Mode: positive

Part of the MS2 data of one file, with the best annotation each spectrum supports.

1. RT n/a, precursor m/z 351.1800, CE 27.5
- 147.0804	100 <C10H11O+>
- 91.0547	15 <C7H7+>
- 97.0652	12 <C6H9O+>
- 55.0187	8 <C3H3O+>
- 127.0754	6 <C7H11O2+>
- 169.0859	6 <C9H13O3+>
- 151.0755	5 <C9H11O2+>
- 97.0288	5 <C5H5O2+>
- 165.0912	4 <C10H13O2+>
- 81.0705	4 <C6H9+>
- 69.0706	4
- 111.0805	3
- 71.0498	3
- 95.0859	3
Call: Ion formula C19H27O6+; adduct and structure open. (p = 0.99)

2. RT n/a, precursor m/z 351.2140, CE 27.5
- 351.2137	100 <precursor>
- 93.0705	1 <C7H9+>
- 333.2055	1
- 67.0549	1 <C5H7+>
- 81.0704	1 <C6H9+>
- 105.0701	1 <C8H9+>
Call: Ion formula C18H32NaO5+; adduct and structure open. (p = 0.93)

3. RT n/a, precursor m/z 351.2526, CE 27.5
- 351.2526	100 <precursor>
- 289.2158	62 <C19H29O2+ loss of C2H6O2>
- 109.0651	59 <C7H9O+>
- 165.1274	33 <C11H17O+>
- 81.0705	27 <C6H9+>
- 95.0860	20 <C7H11+>
- 93.0704	20 <C7H9+>
- 67.0550	19 <C5H7+>
- 69.0706	16 <C5H9+>
- 105.0703	14 <C8H9+>
- 91.0547	14 <C7H7+>
- 95.0496	13 <C6H7O+>
- 119.0855	12 <C9H11+>
- 79.0549	12 <C6H7+>
Call: Ion formula C21H35O4+; adduct and structure open. (p = 0.99)

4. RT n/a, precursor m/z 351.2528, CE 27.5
- 179.1429	100 <C12H19O+>
- 67.0550	64 <C5H7+>
- 81.0705	58 <C6H9+>
- 93.0703	55 <C7H9+>
- 79.0549	49 <C6H7+>
- 71.0863	48 <C5H11+>
- 95.0860	42 <C7H11+>
- 288.2037	41
- 99.0808	38 <C6H11O+>
- 91.0548	36 <C7H7+>
- 277.2157	34 <C18H29O2+ loss of C3H6O2>
- 135.1168	34 <C10H15+>
- 121.1014	33 <C9H13+>
- 107.0859	32 <C8H11+>
Call: Ion formula C21H35O4+; adduct and structure open. (p = 1.00)

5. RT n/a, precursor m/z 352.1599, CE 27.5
- 85.0290	100 <C4H5O2+>
- 105.0185	75 <C3H5O4+>
- 127.0390	74 <C6H7O3+>
- 97.0289	50 <C5H5O2+>
- 69.0706	49 <C5H9+>
- 87.0082	47 <C3H3O3+>
- 145.0496	45 <C6H9O4+>
- 69.0342	41 <C4H5O+>
- 81.0341	25 <C5H5O+>
- 109.0289	25 <C6H5O2+>
- 231.0498	22
- 159.0284	18 <C6H7O5+>
- 99.0443	16 <C5H7O2+>
- 195.1020	16 <C11H15O3+>
Call: Likely formula C14H22O9 ([M+NH4]+, ion C14H26NO9+). (p = 0.98).
Chance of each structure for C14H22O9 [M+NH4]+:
  CC(C)=CCOC1OC(COC(=O)CC(=O)O)C(O)C(O)C1O (in silico) 0.10
  C=CC(C)(C)OC1OC(COC(=O)CC(=O)O)C(O)C(O)C1O (in silico) 0.04
  other 0.86

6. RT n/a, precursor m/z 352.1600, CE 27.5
- 105.0186	100 <C3H5O4+>
- 85.0290	99 <C4H5O2+>
- 69.0707	94 <C5H9+>
- 127.0391	85 <C6H7O3+>
- 145.0497	71 <C6H9O4+>
- 97.0288	69 <C5H5O2+>
- 87.0082	49 <C3H3O3+>
- 69.0342	37 <C4H5O+>
- 81.0341	27 <C5H5O+>
- 231.0497	25
- 109.0287	23 <C6H5O2+>
- 155.1067	22 <C9H15O2+>
- 173.1171	19 <C9H17O3+>
- 249.0610	15 <C9H13O8+>
Call: Likely formula C14H22O9 ([M+NH4]+, ion C14H26NO9+). (p = 0.98).
Chance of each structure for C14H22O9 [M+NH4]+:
  CC(C)=CCOC1OC(COC(=O)CC(=O)O)C(O)C(O)C1O (in silico) 0.10
  C=CC(C)(C)OC1OC(COC(=O)CC(=O)O)C(O)C(O)C1O (in silico) 0.04
  other 0.86

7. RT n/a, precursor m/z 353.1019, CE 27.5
- 249.0909	100 <C17H13O2+>
- 353.1014	30 <precursor>
- 178.0777	27 <C14H10+•>
- 293.0808	26 <C18H13O4+ loss of C2H4O2>
- 193.1012	19 <C15H13+>
- 250.0948	6
- 234.0674	6
- 221.0956	4
- 169.0646	4
- 179.0844	3
- 192.0934	3
- 219.0807	3
- 279.0653	3
- 247.0754	3
Call: Likely formula C20H16O6 ([M+H]+, ion C20H17O6+). (p = 0.72)

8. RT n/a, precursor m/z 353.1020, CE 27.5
- 265.0858	100 <C17H13O3+ loss of C3H4O3>
- 293.0806	92 <C18H13O4+ loss of C2H4O2>
- 353.1009	50 <precursor>
- 237.0908	33 <C16H13O2+>
- 275.0702	25 <C18H11O3+ loss of C2H6O3>
- 219.0804	19 <C16H11O+>
- 249.0908	16 <C17H13O2+>
- 247.0757	14 <C17H11O2+>
- 209.0962	13 <C15H13O+>
- 191.0852	13 <C15H11+>
- 325.1067	13 <C19H17O5+ loss of CO>
- 178.0776	12 <C14H10+•>
- 294.0850	8
- 193.1011	7 <C15H13+>
Call: Ion formula C20H17O6+; adduct and structure open. (p = 0.99)

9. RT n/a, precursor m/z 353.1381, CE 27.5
- 293.1169	100 <C19H17O3+ loss of C2H4O2>
- 247.1115	30 <C18H15O+>
- 275.1062	23 <C19H15O2+ loss of C2H6O3>
- 278.0937	15 <C18H14O3+•>
- 204.0934	13 <C16H12+•>
- 219.1166	11 <C17H15+>
- 265.1225	11 <C18H17O2+ loss of C3H4O3>
- 232.0881	8
- 294.1202	7
- 251.0701	6 <C16H11O3+>
- 260.0834	6
- 263.0702	5 <C17H11O3+ loss of C4H10O2>
- 203.0851	4 <C16H11+>
- 250.0992	4
Call: Ion formula C21H21O5+; adduct and structure open. (p = 0.98)

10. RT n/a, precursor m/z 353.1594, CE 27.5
- 145.1012	100 <C11H13+>
- 105.0702	100 <C8H9+>
- 143.0855	95 <C11H11+>
- 231.1379	80 <C15H19O2+>
- 173.0961	73 <C12H13O+>
- 91.0548	71 <C7H7+>
- 213.1274	69 <C15H17O+>
- 131.0856	60 <C10H11+>
- 185.1323	60 <C14H17+>
- 161.0961	58 <C11H13O+>
- 81.0705	58 <C6H9+>
- 95.0497	52 <C6H7O+>
- 85.0654	50 <C5H9O+>
- 117.0702	45 <C9H9+>
Call: Likely formula C18H24O7 ([M+H]+, ion C18H25O7+). (p = 0.83)

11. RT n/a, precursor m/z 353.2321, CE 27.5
- 123.1169	100 <C9H15+>
- 81.0705	68 <C6H9+>
- 353.2318	61 <precursor>
- 67.0550	24 <C5H7+>
- 203.1431	22 <C14H19O+>
- 161.0959	21 <C11H13O+>
- 95.0859	19 <C7H11+>
- 91.0547	19 <C7H7+>
- 93.0704	19 <C7H9+>
- 79.0549	18 <C6H7+>
- 105.0703	17 <C8H9+>
- 317.2106	17 <C20H29O3+ loss of 2 H2O>
- 119.0858	17 <C9H11+>
- 135.0802	15 <C9H11O+>
Call: Likely formula C20H32O5 ([M+H]+, ion C20H33O5+). (p = 0.84)

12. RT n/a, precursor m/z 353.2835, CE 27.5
- 81.0705	100 <C6H9+>
- 353.2840	80 <precursor>
- 105.0702	63 <C8H9+>
- 93.0704	61 <C7H9+>
- 95.0859	55 <C7H11+>
- 119.0856	50 <C9H11+>
- 159.1169	50 <C12H15+>
- 107.0860	46 <C8H11+>
- 145.1012	44 <C11H13+>
- 147.1168	38 <C11H15+>
- 133.1010	36 <C10H13+>
- 67.0550	31 <C5H7+>
- 109.1014	30 <C8H13+>
- 121.1014	29 <C9H13+>
Call: Formula only (level 4): ion C25H37O+; adduct uncertain.

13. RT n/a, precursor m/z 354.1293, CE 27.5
- 192.0766	100 <C9H10N3O2+>
- 160.0504	87 <C8H6N3O+>
- 85.0290	9 <C4H5O2+>
- 354.1283	6 <precursor>
- 69.0342	5 <C4H5O+>
- 97.0288	4
- 193.0801	4
- 127.0392	2
- 161.0547	2
- 61.0292	2
- 81.0341	2
- 109.0286	1
- 174.0549	1
- 57.0342	1
Call: Likely formula C15H19N3O7 ([M+H]+, ion C15H20N3O7+). (p = 0.98).
Chance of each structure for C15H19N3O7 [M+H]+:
  COC(=O)Nc1nc2ccccc2n1C1OC(CO)C(O)C(O)C1O (in silico) 0.21
  other 0.79

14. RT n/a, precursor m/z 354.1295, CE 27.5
- 160.0504	100 <C8H6N3O+>
- 192.0766	96 <C9H10N3O2+>
- 192.0388	8
- 191.0332	4
- 161.0542	3
- 193.0806	3
- 85.0290	2
- 69.0342	1
- 354.1274	1 <precursor>
- 97.0288	1
- 132.0555	1
- 81.0341	1
Call: Likely formula C15H19N3O7 ([M+H]+, ion C15H20N3O7+). (p = 0.98).
Chance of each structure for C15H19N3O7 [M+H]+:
  COC(=O)Nc1nc2ccccc2n1C1OC(CO)C(O)C(O)C1O (in silico) 0.21
  other 0.79

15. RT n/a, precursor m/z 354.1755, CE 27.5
- 85.0290	100 <C4H5O2+>
- 105.0185	78 <C3H5O4+>
- 127.0390	65 <C6H7O3+>
- 87.0082	52 <C3H3O3+>
- 69.0342	42 <C4H5O+>
- 145.0494	34 <C6H9O4+>
- 97.0288	32 <C5H5O2+>
- 109.0288	27 <C6H5O2+>
- 81.0341	22 <C5H5O+>
- 231.0497	20
- 99.0443	15 <C5H7O2+>
- 159.0286	9 <C6H7O5+>
- 55.0187	8 <C3H3O+>
- 61.0291	7 <C2H5O2+>
Call: Likely formula C14H24O9 ([M+NH4]+, ion C14H28NO9+). Likely class: Fatty Acyls. (p = 0.98).
Chance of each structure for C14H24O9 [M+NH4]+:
  CC(C)CCOC1OC(COC(=O)CC(=O)O)C(O)C(O)C1O (in silico) 0.07
  CCCCCOC1OC(COC(=O)CC(=O)O)C(O)C(O)C1O (in silico) 0.05
  other 0.88

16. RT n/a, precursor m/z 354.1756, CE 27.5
- 85.0290	100 <C4H5O2+>
- 105.0186	75 <C3H5O4+>
- 127.0391	71 <C6H7O3+>
- 87.0082	49 <C3H3O3+>
- 69.0343	37 <C4H5O+>
- 97.0289	35 <C5H5O2+>
- 145.0495	34 <C6H9O4+>
- 109.0287	28 <C6H5O2+>
- 81.0341	24 <C5H5O+>
- 231.0498	22
- 99.0446	14 <C5H7O2+>
- 159.0290	12 <C6H7O5+>
- 247.1156	12
- 336.1615	10
Call: Likely formula C14H24O9 ([M+NH4]+, ion C14H28NO9+). (p = 0.97).
Chance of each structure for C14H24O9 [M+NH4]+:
  CC(C)CCOC1OC(COC(=O)CC(=O)O)C(O)C(O)C1O (in silico) 0.07
  CCCCCOC1OC(COC(=O)CC(=O)O)C(O)C(O)C1O (in silico) 0.05
  other 0.88

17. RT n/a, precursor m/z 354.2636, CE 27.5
- 147.1167	100 <C11H15+>
- 203.1794	90 <C15H23+>
- 105.0702	63 <C8H9+>
- 119.0857	52 <C9H11+>
- 95.0860	42 <C7H11+>
- 81.0705	33 <C6H9+>
- 109.1015	30 <C8H13+>
- 107.0857	28 <C8H11+>
- 67.0550	27 <C5H7+>
- 133.1010	27 <C10H13+>
- 93.0702	21 <C7H9+>
- 69.0705	18 <C5H9+>
- 88.0762	18
- 161.1326	17 <C12H17+>
Call: Ion formula C20H36NO4+; adduct and structure open. (p = 1.00)

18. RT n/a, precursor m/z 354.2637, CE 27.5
- 147.1167	100 <C11H15+>
- 203.1794	83 <C15H23+>
- 81.0705	69 <C6H9+>
- 95.0859	66 <C7H11+>
- 105.0703	59 <C8H9+>
- 109.1015	48 <C8H13+>
- 67.0550	47 <C5H7+>
- 119.0856	45 <C9H11+>
- 133.1011	37 <C10H13+>
- 107.0858	36 <C8H11+>
- 69.0706	31 <C5H9+>
- 93.0703	28 <C7H9+>
- 91.0548	25 <C7H7+>
- 121.1014	23 <C9H13+>
Call: Likely formula C20H32O4 ([M+NH4]+, ion C20H36NO4+). (p = 0.94)

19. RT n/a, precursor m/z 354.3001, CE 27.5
- 95.0859	100 <C7H11+>
- 121.1013	83 <C9H13+>
- 93.0704	81 <C7H9+>
- 81.0704	75 <C6H9+>
- 107.0860	37 <C8H11+>
- 109.1014	37 <C8H13+>
- 67.0550	34 <C5H7+>
- 149.1324	32 <C11H17+>
- 262.2246	31
- 105.0704	31 <C8H9+>
- 119.0858	26 <C9H11+>
- 269.2269	23 <C20H29+ loss of CH11NO3>
- 287.2376	20 <C20H31O+ loss of CH9NO2>
- 123.1172	20 <C9H15+>
Call: Likely formula C21H36O3 ([M+NH4]+, ion C21H40NO3+). (p = 0.84)

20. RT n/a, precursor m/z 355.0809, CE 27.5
- 295.0600	100 <C17H11O5+ loss of C2H4O2>
- 249.0545	98 <C16H9O3+>
- 221.0595	60 <C15H9O2+>
- 153.0545	56 <C8H9O3+>
- 277.0496	41 <C17H9O4+ loss of C2H6O3>
- 137.0234	32 <C7H5O3+>
- 253.0493	30 <C15H9O4+>
- 323.0548	28 <C18H11O6+ loss of CH4O>
- 225.0544	16 <C14H9O3+>
- 165.0699	16 <C13H9+>
- 267.0651	15 <C16H11O4+ loss of C3H4O3>
- 193.0644	11 <C14H9O+>
- 239.0703	10 <C15H11O3+>
- 250.0600	10
Call: Best ion formula, uncertain: C19H15O7+. (p = 0.67)

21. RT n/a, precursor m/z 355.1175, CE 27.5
- 277.0857	100 <C18H13O3+ loss of C2H6O3>
- 249.0908	56 <C17H13O2+>
- 178.0775	19 <C14H10+•>
- 193.1013	16 <C15H13+>
- 355.1139	15 <precursor>
- 278.0912	15
- 251.0970	11
- 337.1068	11 <C20H17O5+ loss of H2O>
- 221.0964	8 <C16H13O+>
- 250.0939	8
- 231.0806	7 <C17H11O+>
- 259.0743	6
- 295.0928	6
- 203.0854	5 <C16H11+>
Call: Likely formula C20H18O6 ([M+H]+, ion C20H19O6+). (p = 0.98).
Chance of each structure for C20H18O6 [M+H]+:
  Viridiol, COC1C(O)c2coc3c2C(C)(c2ccc4c(c2C3=O)CCC4=O)C1O 0.26
  B-norviridiol lactone, COC1C(O)c2coc(=O)c3c2C(C)(c2ccc4c(c2-3)CCC4=O)C1O 0.17
  other 0.57

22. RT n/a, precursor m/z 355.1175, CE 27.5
- 319.0962	100 <C20H15O4+ loss of 2 H2O>
- 305.0804	36 <C19H13O4+ loss of CH6O2>
- 291.1013	33 <C19H15O3+ loss of CH2O2 + H2O>
- 231.0803	30 <C17H11O+>
- 232.0878	24 <C17H12O+•>
- 204.0933	23 <C16H12+•>
- 203.0854	21 <C16H11+>
- 259.0753	20 <C18H11O2+ loss of C2H8O4>
- 287.0703	20 <C19H11O3+ loss of CH8O3>
- 278.0933	19 <C18H14O3+•>
- 247.1120	18 <C18H15O+>
- 277.0861	18 <C18H13O3+ loss of C2H6O3>
- 261.0903	14
- 337.1066	14 <C20H17O5+ loss of H2O>
Call: Likely formula C20H18O6 ([M+H]+, ion C20H19O6+). (p = 0.98).
Chance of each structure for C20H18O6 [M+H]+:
  Viridiol, COC1C(O)c2coc3c2C(C)(c2ccc4c(c2C3=O)CCC4=O)C1O 0.42
  B-norviridiol lactone, COC1C(O)c2coc(=O)c3c2C(C)(c2ccc4c(c2-3)CCC4=O)C1O 0.17
  other 0.41

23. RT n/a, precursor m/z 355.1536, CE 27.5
- 175.0753	100 <C11H11O2+>
- 167.0702	56 <C9H11O3+>
- 193.0858	28 <C11H13O3+>
- 147.0803	23 <C10H11O+>
- 355.1535	21 <precursor>
- 169.0647	20 <C12H9O+>
- 141.0697	16 <C11H9+>
- 161.0596	13 <C10H9O2+>
- 115.0545	11 <C9H7+>
- 105.0703	10 <C8H9+>
- 91.0547	9 <C7H7+>
- 119.0857	8 <C9H11+>
- 132.0570	8
- 133.0647	7 <C9H9O+>
Call: Ion formula C21H23O5+; adduct and structure open. (p = 0.99)

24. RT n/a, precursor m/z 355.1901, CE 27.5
- 151.0752	100 <C9H11O2+>
- 340.1666	28 <C21H24O4+•>
- 165.0910	16 <C10H13O2+>
- 177.0909	15 <C11H13O2+>
- 355.1898	13 <precursor>
- 136.0519	12 <C8H8O2+•>
- 163.0752	9 <C10H11O2+>
- 147.0804	8 <C10H11O+>
- 107.0494	7 <C7H7O+>
- 137.0598	7 <C8H9O2+>
- 91.0547	6 <C7H7+>
- 131.0492	5 <C9H7O+>
- 191.1064	5 <C12H15O2+>
- 189.0907	5 <C12H13O2+>
Call: Ion formula C22H27O4+; adduct and structure open. (p = 0.99)

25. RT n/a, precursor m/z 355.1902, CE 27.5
- 151.0752	100 <C9H11O2+>
- 340.1664	28 <C21H24O4+•>
- 165.0909	25 <C10H13O2+>
- 355.1895	23 <precursor>
- 136.0518	19 <C8H8O2+•>
- 177.0908	8 <C11H13O2+>
- 137.0597	8 <C8H9O2+>
- 189.0907	8 <C12H13O2+>
- 107.0494	6 <C7H7O+>
- 150.0673	6
- 147.0803	6 <C10H11O+>
- 91.0546	6 <C7H7+>
- 203.1063	5 <C13H15O2+>
- 135.0803	5 <C9H11O+>
Call: Ion formula C22H27O4+; adduct and structure open. (p = 0.99)

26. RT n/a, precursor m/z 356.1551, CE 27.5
- 85.0290	100 <C4H5O2+>
- 105.0186	85 <C3H5O4+>
- 127.0391	67 <C6H7O3+>
- 87.0082	49 <C3H3O3+>
- 69.0342	34 <C4H5O+>
- 97.0288	29 <C5H5O2+>
- 145.0494	28 <C6H9O4+>
- 109.0286	27 <C6H5O2+>
- 231.0497	20
- 81.0341	19 <C5H5O+>
- 73.0655	13 <C4H9O+>
- 99.0444	10 <C5H7O2+>
- 159.0287	9 <C6H7O5+>
- 249.0611	8
Call: Likely formula C13H22O10 ([M+NH4]+, ion C13H26NO10+). (p = 1.00)

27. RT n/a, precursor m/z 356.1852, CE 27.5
- 293.1170	100 <C19H17O3+ loss of C2H9NO>
- 311.1285	47 <C19H19O4+ loss of C2H7N>
- 275.1073	46 <C19H15O2+ loss of C2H11NO2>
- 251.1060	39
- 188.0891	32
- 247.1114	24 <C18H15O+>
- 278.0935	23 <C18H14O3+•>
- 265.0873	9
- 265.1219	8 <C18H17O2+ loss of C3H9NO2>
- 284.2072	8
- 250.0994	8
- 294.1212	7
- 227.0707	7 <C14H11O3+>
- 233.0950	7
Call: Ion formula C21H26NO4+; adduct and structure open. (p = 0.93)

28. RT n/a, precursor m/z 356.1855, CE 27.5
- 294.1248	100 <C19H18O3+•>
- 325.1432	62 <C20H21O4+ loss of CH5N>
- 310.1196	47 <C19H18O4+•>
- 295.0970	38
- 279.1014	37 <C18H15O3+ loss of C3H11NO>
- 251.1066	19 <C17H15O2+>
- 236.0830	14 <C16H12O2+•>
- 356.1854	14 <precursor>
- 267.1013	8 <C17H15O3+ loss of C4H11NO>
- 295.1285	8
- 220.0881	7
- 326.1463	5
- 223.1116	5 <C16H15O+>
- 235.0755	5
Call: C21H25NO4, seen as [M+H]+. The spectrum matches Glaucine, CN1CCc2cc(OC)c(OC)c3c2C1Cc1cc(OC)c(OC)cc1-3 (MSI level 2).

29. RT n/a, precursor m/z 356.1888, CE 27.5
- 267.1411	100 <C15H23O2S+ loss of C3H7NO2>
- 356.1886	48 <precursor>
- 119.0857	27 <C9H11+>
- 157.1011	26 <C12H13+>
- 105.0702	21 <C8H9+>
- 137.0597	21 <C8H9O2+>
- 159.1168	20 <C12H15+>
- 199.1481	17 <C15H19+>
- 249.1306	16 <C15H21OS+>
- 133.1012	16 <C10H13+>
- 217.1585	16 <C15H21O+>
- 107.0859	14 <C8H11+>
- 145.1012	14 <C11H13+>
- 339.1616	13
Call: Ion formula C18H30NO4S+; adduct and structure open. (p = 0.98)

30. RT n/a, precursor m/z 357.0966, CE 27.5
- 153.0545	100 <C8H9O3+>
- 196.0729	62 <C10H12O4+•>
- 181.0494	56 <C9H9O4+>
- 195.0651	28 <C10H11O4+>
- 173.0234	15
- 163.0389	12 <C9H7O3+>
- 167.0703	9 <C9H11O3+>
- 89.0391	8 <C7H5+>
- 137.0231	8 <C7H5O3+>
- 138.0312	8
- 135.0439	7 <C8H7O2+>
- 107.0495	5 <C7H7O+>
- 117.0337	5 <C8H5O+>
- 79.0548	5 <C6H7+>
Call: Likely formula C19H16O7 ([M+H]+, ion C19H17O7+). (p = 0.94)
